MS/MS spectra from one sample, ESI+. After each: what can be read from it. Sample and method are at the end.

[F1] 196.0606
Strong: 140.0706 [C7H10NO2+ loss of C2O2], 150.0550 [C8H8NO2+ loss of CH2O2], 178.0499 [C9H8NO3+ loss of H2O]
Weak: 95.0491 [C6H7O+], 113.9637, 122.0600 [C7H8NO+ loss of C2H2O3], 123.0441 [C7H7O2+ loss of C2H3NO2], 131.9743, 135.0314, 139.0628, 151.0587, 179.0534, 196.0605 [C9H10NO4+ precursor]
What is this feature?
Likely formula C9H9NO4 ([M+H]+, ion C9H10NO4+). Confidence 0.98. Elutes at 181 s.
Structure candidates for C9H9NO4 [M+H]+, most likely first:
- 2-Hydroxy-7-methoxy-2H-1,4-benzoxazin-3(4H)-one, COc1ccc2c(c1)OC(O)C(=O)N2 (42%)
- other (58%)

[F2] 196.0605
Strong: 140.0706 [C7H10NO2+ loss of C2O2], 150.0550 [C8H8NO2+ loss of CH2O2], 178.0497 [C9H8NO3+ loss of H2O]
Weak: 95.0491, 113.9637, 122.0601 [C7H8NO+ loss of C2H2O3], 123.0441 [C7H7O2+ loss of C2H3NO2], 131.9743, 139.0628, 151.0585, 179.0533, 196.0604 [C9H10NO4+ precursor]
Which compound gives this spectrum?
Likely formula C9H9NO4 ([M+H]+, ion C9H10NO4+). Confidence 0.98. Elutes at 170 s.
Structure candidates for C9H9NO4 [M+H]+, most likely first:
- 2-Hydroxy-7-methoxy-2H-1,4-benzoxazin-3(4H)-one, COc1ccc2c(c1)OC(O)C(=O)N2 (42%)
- other (58%)

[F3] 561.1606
Strong: 85.0285 [C4H5O2+], 271.0597 [C15H11O5+], 283.0596 [C16H11O5+], 284.0631, 295.0593 [C17H11O5+], 307.0593 [C18H11O5+], 309.0745 [C18H13O5+], 313.0698 [C17H13O6+], 323.0910 [C19H15O5+], 337.0701 [C19H13O6+], 351.0864 [C20H15O6+], 379.0813 [C21H15O7+], 380.0845, 397.0919 [C21H17O8+], 398.0952, 415.1023 [C21H19O9+]
Weak: 297.0751 [C17H13O5+], 325.0696 [C18H13O6+], 353.0640 [C19H13O7+], 381.0955 [C21H17O7+], 416.1055, 417.1169 [C21H21O9+]
What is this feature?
[M+H]+ of C27H28O13: cassiaoccidentalin A, CC1OC(c2c(O)cc3oc(-c4ccc(O)cc4)cc(=O)c3c2O)C(OC2OC(C)C(O)C(O)C2O)C(=O)C1O, or an isomer much like it. Confidence 0.92. Elutes at 185 s.
Structure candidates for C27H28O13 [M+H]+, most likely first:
- cassiaoccidentalin A, CC1OC(c2c(O)cc3oc(-c4ccc(O)cc4)cc(=O)c3c2O)C(OC2OC(C)C(O)C(O)C2O)C(=O)C1O (17%)
- CC1OC(c2c(O)cc(O)c3c(=O)cc(-c4ccc(O)cc4)oc23)C(OC2OC(C)C(O)C(O)C2O)C(=O)C1O (4%)
- other (79%)

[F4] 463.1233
Strong: 184.0757, 194.0476, 299.0550 [C16H11O6+], 301.0705 [C16H13O6+], 303.0541, 313.0699 [C17H13O6+], 314.0793 [C17H14O6+•], 339.0849 [C19H15O6+], 343.0828 [C18H15O7+], 367.0874, 381.0958 [C21H17O7+ loss of CH6O4], 395.0818, 409.0919 [C22H17O8+ loss of 3 H2O], 417.0562, 427.1024 [C22H19O9+ loss of 2 H2O], 428.1132, 445.1207
Weak: 325.0764 [C11H17O11+], 327.0903, 353.1075, 410.1031, 413.0926
Annotation?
The ion is C22H23O11+. Confidence 1.00. Elutes at 188 s.

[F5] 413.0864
Strong: 287.0548 [C15H11O6+], 299.0544 [C16H11O6+], 300.0582, 313.0693 [C17H13O6+], 323.0548 [C18H11O6+ loss of C3H6O3], 325.0695 [C18H13O6+ loss of C3H4O3], 329.0649 [C17H13O7+ loss of C4H4O2], 339.0546, 339.0926, 367.0813 [C20H15O7+ loss of CH2O2], 395.0763 [C21H15O8+ loss of H2O], 396.0796
Weak: 311.0544 [C17H11O6+], 324.0588, 327.0543, 340.0959, 349.0705 [C20H13O6+ loss of CH2O2 + H2O], 353.0665 [C19H13O7+ loss of C2H4O2], 368.0854, 369.0671, 377.0663 [C21H13O7+ loss of 2 H2O], 385.0995
Identity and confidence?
The ion is C21H17O9+. Confidence 0.99. Elutes at 168 s.

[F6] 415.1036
Strong: 299.0544 [C16H11O6+], 313.0751, 323.0549 [C18H11O6+ loss of C3H8O3], 337.0705 [C19H13O6+ loss of C2H6O3], 338.0744, 351.0867 [C20H15O6+ loss of CH2O2 + H2O], 353.0655 [C19H13O7+ loss of C2H6O2], 355.0803 [C19H15O7+ loss of C2H4O2], 379.0814 [C21H15O7+ loss of 2 H2O], 380.0848, 397.0919 [C21H17O8+ loss of H2O], 415.1020 [C21H19O9+ precursor]
Weak: 147.0460, 287.0583, 300.0625, 313.0383, 324.0638 [C18H12O6+•], 327.0914, 341.0710, 354.0731, 381.0925, 398.1022
Best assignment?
The ion is C21H19O9+. Confidence 0.95. Elutes at 210 s.

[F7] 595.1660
Strong: 85.0285 [C4H5O2+], 287.0544 [C15H11O6+], 299.0542 [C16H11O6+], 300.0578, 323.0545 [C18H11O6+], 325.0699 [C18H13O6+], 329.0649 [C17H13O7+], 339.0866 [C19H15O6+], 353.0655 [C19H13O7+], 367.0811 [C20H15O7+], 395.0761, 396.0795, 413.0866 [C21H17O9+], 414.0898, 431.0971 [C21H19O10+], 432.1005, 449.1077 [C21H21O11+]
Weak: 311.0539 [C17H11O6+], 313.0693 [C17H13O6+], 368.0844, 369.0588 [C19H13O8+], 385.0920 [C20H17O8+]
Identity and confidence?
The ion is C27H31O15+. Confidence 1.00. Elutes at 166 s.

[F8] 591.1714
Strong: 85.0284 [C4H5O2+], 301.0697 [C16H13O6+], 313.0697 [C17H13O6+], 314.0733, 325.0699 [C18H13O6+], 339.0860 [C19H15O6+], 343.0809 [C18H15O7+], 353.1023 [C20H17O6+], 367.0809 [C20H15O7+], 381.0966 [C21H17O7+], 409.0914 [C22H17O8+], 410.0949, 427.1020 [C22H19O9+], 428.1053, 445.1124 [C22H21O10+]
Weak: 327.0853 [C18H15O6+], 337.0701 [C19H13O6+], 382.1000, 383.0738, 411.1063 [C22H19O8+], 446.1158, 447.1271 [C22H23O10+]
What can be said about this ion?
Likely formula C28H30O14 ([M+H]+, ion C28H31O14+). Class: Flavonoids. Confidence 0.97. Elutes at 188 s.
Structure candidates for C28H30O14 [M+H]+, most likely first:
- COc1cc(-c2cc(=O)c3c(O)c(C4OC(C)C(O)C(=O)C4OC4OC(C)C(O)C(O)C4O)c(O)cc3o2)ccc1O (in silico) (13%)
- other (87%)

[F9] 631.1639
Strong: 333.0428 [C10H14NaO11+], 349.0378 [C10H14NaO12+], 435.0685 [C21H16NaO9+], 453.0789 [C21H18NaO10+], 454.0908, 599.1342 [C27H28NaO14+ loss of CH4O], 631.1633 [C28H32NaO15+ precursor]
Weak: 85.0291 [C4H5O2+], 120.0586, 140.0694, 184.0750, 308.0336, 321.0402, 322.0485, 334.0465, 350.0425, 351.0533 [C10H16NaO12+], 379.0459, 381.0605 [C20H13O8+], 382.0666, 436.0791, 600.1454 [C27H29NaO14+•]
What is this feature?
Likely formula C28H32O15 ([M+Na]+, ion C28H32NaO15+). Confidence 0.95. Elutes at 194 s.

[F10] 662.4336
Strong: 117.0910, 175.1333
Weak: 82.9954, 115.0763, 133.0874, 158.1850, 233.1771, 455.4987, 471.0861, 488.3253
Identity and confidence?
Unknown. Elutes at 201 s.

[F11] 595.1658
Strong: 85.0285 [C4H5O2+], 299.0544 [C16H11O6+], 300.0577, 325.0699 [C18H13O6+], 329.0652 [C17H13O7+], 339.0868 [C19H15O6+], 353.0655 [C19H13O7+], 367.0815 [C20H15O7+], 395.0760, 396.0798, 413.0864 [C21H17O9+], 414.0898, 431.0970 [C21H19O10+], 432.1006, 449.1072 [C21H21O11+]
Weak: 129.0545 [C6H9O3+], 287.0545 [C15H11O6+], 311.0539 [C17H11O6+], 313.0693 [C17H13O6+], 323.0551 [C18H11O6+], 368.0847, 369.0603 [C19H13O8+]
Best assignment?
The ion is C27H31O15+. Confidence 1.00. Elutes at 178 s.

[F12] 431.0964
Strong: 287.0545 [C15H11O6+], 299.0543 [C16H11O6+], 300.0581, 311.0543 [C17H11O6+], 323.0547, 325.0701 [C18H13O6+], 329.0651 [C17H13O7+], 339.0866 [C19H15O6+ loss of C2H4O4], 353.0655 [C19H13O7+ loss of C2H6O3], 367.0812 [C20H15O7+ loss of CH2O2 + H2O], 395.0761 [C21H15O8+ loss of 2 H2O], 413.0867 [C21H17O9+ loss of H2O]
Weak: 313.0696 [C17H13O6+], 326.0735, 327.0491 [C17H11O7+], 339.0491, 349.0709 [C20H13O6+ loss of CH6O4], 351.0494, 368.0848, 369.0587, 396.0796, 414.0898
Annotation?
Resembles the [M+H-H2O]+ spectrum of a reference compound (O=C1c2c(O)cc(O)cc2OC(c2ccc(O)c(OC3OC(CO)C(O)C(O)C3O)c2)C1O, m/z 449.1078); the precursor differs by -H2O. (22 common, 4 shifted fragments) That gives C21H19O10+. Treat the relationship as a lead only. May be an in-source fragment of F7. Elutes at 166 s.

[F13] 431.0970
Strong: 283.0597 [C16H11O5+], 299.0543 [C16H11O6+], 300.0582, 311.0544 [C17H11O6+], 313.0698 [C17H13O6+], 323.0553, 325.0700 [C18H13O6+], 329.0651 [C17H13O7+], 339.0869 [C19H15O6+ loss of C2H4O4], 367.0814 [C20H15O7+ loss of CH2O2 + H2O], 395.0763 [C21H15O8+ loss of 2 H2O], 397.0913, 413.0867 [C21H17O9+ loss of H2O]
Weak: 287.0544 [C15H11O6+], 297.0750 [C17H13O5+], 327.0496 [C17H11O7+], 339.0491, 353.0654 [C19H13O7+ loss of C2H6O3], 379.0813, 396.0797, 414.0905, 431.0972 [C21H19O10+ precursor]
What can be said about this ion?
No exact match. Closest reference: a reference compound, O=C1c2c(O)cc(O)cc2OC(c2ccc(O)c(OC3OC(CO)C(O)C(O)C3O)c2)C1O ([M+H-H2O]+ 449.1078), shifted by -18.0106 (-H2O). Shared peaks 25, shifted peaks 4. That gives C21H19O10+. The link is tentative. Co-elutes with F11, which gives this ion as a fragment: possibly formed in the source. Elutes at 178 s.

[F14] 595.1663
Strong: 287.0544 [C15H11O6+], 288.0577, 329.0651 [C17H13O7+]
Weak: 85.0285 [C4H5O2+], 129.0546, 299.0542 [C16H11O6+], 330.0686, 369.0605 [C19H13O8+], 413.0866 [C21H17O9+], 414.0899, 431.0973 [C21H19O10+], 449.1076 [C21H21O11+]
Identity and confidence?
The ion is C27H31O15+. Confidence 1.00. Elutes at 161 s.

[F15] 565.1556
Strong: 295.0595 [C17H11O5+], 307.0594 [C18H11O5+], 325.0701 [C18H13O6+], 337.0702 [C19H13O6+], 349.0705, 361.0704, 363.0861, 379.0811, 391.0811, 392.0844, 409.0916, 439.1021 [C23H19O9+], 463.1014 [C25H19O9+], 475.1019 [C26H19O9+ loss of H10O5], 481.1130 [C25H21O10+ loss of CH8O4], 482.1161, 493.1127 [C26H21O10+ loss of H8O4], 494.1158, 511.1234 [C26H23O11+ loss of 3 H2O], 512.1270, 529.1340 [C26H25O12+ loss of 2 H2O], 530.1370
What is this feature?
[M+H]+ of C26H28O14: Schaftoside, O=c1cc(-c2ccc(O)cc2)oc2c(C3OCC(O)C(O)C3O)c(O)c(C3OC(CO)C(O)C(O)C3O)c(O)c12, or an isomer much like it. Confidence 1.00. Elutes at 161 s.
Structure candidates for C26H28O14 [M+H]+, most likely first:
- Schaftoside, O=c1cc(-c2ccc(O)cc2)oc2c(C3OCC(O)C(O)C3O)c(O)c(C3OC(CO)C(O)C(O)C3O)c(O)c12 (12%)
- Isoschaftoside, O=c1cc(-c2ccc(O)cc2)oc2c(C3OC(CO)C(O)C(O)C3O)c(O)c(C3OCC(O)C(O)C3O)c(O)c12 (8%)
- O=c1c(C2OCC(O)C(O)C2O)c(-c2ccc(O)cc2)oc2cc(O)c(C3OC(CO)C(O)C(O)C3O)c(O)c12 (4%)
- other (76%)

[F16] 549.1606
Strong: 303.0493 [C15H11O7+], 307.0594 [C18H11O5+], 325.0700 [C18H13O6+], 337.0699 [C19H13O6+], 349.0709, 375.0866, 379.0811, 387.0863 [C23H15O6+], 391.0807, 393.0965, 405.0966 [C23H17O7+], 409.0916, 423.1071 [C23H19O8+], 433.0909 [C24H17O8+], 447.1075 [C25H19O8+], 451.1021 [C24H19O9+ loss of C2H10O4], 459.1069 [C26H19O8+ loss of H10O5], 469.1129 [C24H21O10+ loss of C2H8O3], 477.1180 [C26H21O9+ loss of H8O4], 495.1283 [C26H23O10+ loss of 3 H2O], 496.1308, 513.1387 [C26H25O11+ loss of 2 H2O]
Which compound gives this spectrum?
Likely formula C26H28O13 ([M+H]+, ion C26H29O13+). Class: Flavonoids. Confidence 0.96. Elutes at 163 s.
Structure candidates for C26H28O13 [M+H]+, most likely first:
- CC1OC(c2c(O)c(C3OCC(O)C(O)C3O)c3oc(-c4ccc(O)cc4)cc(=O)c3c2O)C(O)C(O)C1O (in silico) (8%)
- CC1OC(c2c(O)c(C3OCC(O)C(O)C3O)c(O)c3c(=O)cc(-c4ccc(O)cc4)oc23)C(O)C(O)C1O (in silico) (4%)
- other (88%)

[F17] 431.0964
Strong: 287.0543 [C15H11O6+], 299.0543 [C16H11O6+], 300.0578, 313.0693 [C17H13O6+], 325.0704 [C18H13O6+], 329.0648 [C17H13O7+], 339.0924, 353.0657 [C19H13O7+ loss of C2H6O3], 367.0814 [C20H15O7+ loss of CH2O2 + H2O], 379.0812, 395.0760 [C21H15O8+ loss of 2 H2O], 396.0801, 397.0912, 413.0867 [C21H17O9+ loss of H2O]
Weak: 311.0547 [C17H11O6+], 323.0556 [C18H11O6+], 337.0698 [C19H13O6+ loss of C2H6O4], 339.0531, 340.0955, 351.0924, 414.0901, 415.1015
What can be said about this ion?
The ion is C21H19O10+. Class: Flavonoids. May be an in-source fragment. Confidence 0.99. Elutes at 190 s.

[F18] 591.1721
Strong: 85.0284 [C4H5O2+], 283.0596 [C16H11O5+], 299.0539 [C16H11O6+], 313.0698 [C17H13O6+], 314.0737, 323.0595 [C11H15O11+], 379.0812 [C21H15O7+], 409.0922 [C22H17O8+], 413.0874 [C21H17O9+], 427.1023 [C22H19O9+], 445.1122 [C22H21O10+]
Weak: 295.0593 [C17H11O5+], 325.0703 [C18H13O6+], 327.0853 [C18H15O6+], 337.0768 [C12H17O11+], 367.0795 [C20H15O7+], 369.0606 [C19H13O8+], 395.0751 [C21H15O8+], 397.0912 [C21H17O8+], 414.0904, 428.1136, 446.1154
What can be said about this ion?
Likely formula C28H30O14 ([M+H]+, ion C28H31O14+). Confidence 0.76. Elutes at 199 s.

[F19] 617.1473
Strong: 331.1001 [C12H20NaO9+], 617.1475 [C27H30NaO15+ precursor]
Weak: 85.0290 [C4H5O2+], 166.0511, 188.0328, 207.0664 [C11H11O4+], 213.0399 [C9H9O6+], 257.0474, 308.0329, 309.0371 [C15H10NaO6+], 332.1085, 349.0746, 351.0501 [C19H11O7+], 378.0859, 432.8480, 453.0876, 454.0903, 471.0940 [C23H19O11+], 472.1823, 497.1115, 599.1475, 600.1529
What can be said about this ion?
[M+Na]+ of C27H30O15: kaempferol-3-O-rutinoside, CC1OC(OCC2OC(Oc3c(-c4ccc(O)cc4)oc4cc(O)cc(O)c4c3=O)C(O)C(O)C2O)C(O)C(O)C1O, or an isomer much like it. Confidence 1.00. Elutes at 161 s.
Structure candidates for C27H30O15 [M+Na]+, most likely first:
- kaempferol-3-O-rutinoside, CC1OC(OCC2OC(Oc3c(-c4ccc(O)cc4)oc4cc(O)cc(O)c4c3=O)C(O)C(O)C2O)C(O)C(O)C1O (39%)
- CC1OC(OCC2OC(Oc3c(-c4ccc(O)c(O)c4)oc4cccc(O)c4c3=O)C(O)C(O)C2O)C(O)C(O)C1O (8%)
- Datiscetin-3-O-rutinoside, CC1OC(OCC2OC(Oc3c(-c4ccccc4O)oc4cc(O)cc(O)c4c3=O)C(O)C(O)C2O)C(O)C(O)C1O (6%)
- CC1OC(OCC2OC(Oc3c(-c4cccc(O)c4)oc4cc(O)cc(O)c4c3=O)C(O)C(O)C2O)C(O)C(O)C1O (3%)
- other (44%)

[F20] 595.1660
Strong: 85.0285 [C4H5O2+], 287.0546 [C15H11O6+], 299.0543 [C16H11O6+], 300.0578, 329.0651 [C17H13O7+], 339.0867 [C19H15O6+], 367.0812 [C20H15O7+], 395.0762, 396.0796, 413.0867 [C21H17O9+], 414.0900, 431.0973 [C21H19O10+], 432.1005, 449.1077 [C21H21O11+]
Weak: 129.0546 [C6H9O3+], 311.0544 [C17H11O6+], 323.0547 [C18H11O6+], 325.0702 [C18H13O6+], 327.0498 [C17H11O7+], 353.0653 [C19H13O7+], 368.0852, 369.0594 [C19H13O8+]
What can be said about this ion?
The ion is C27H31O15+. Confidence 1.00. Elutes at 171 s.

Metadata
Species: Zea mays with Bacillus subtilis
MS platform: Q-Exactive
Preparation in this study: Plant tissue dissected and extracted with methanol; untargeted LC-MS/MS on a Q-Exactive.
Sample metadata: extract: methanol; material: corn plant tissue; treatment: Bacillus subtilis inoculation
Title: Corn-Bacillus Interaction V
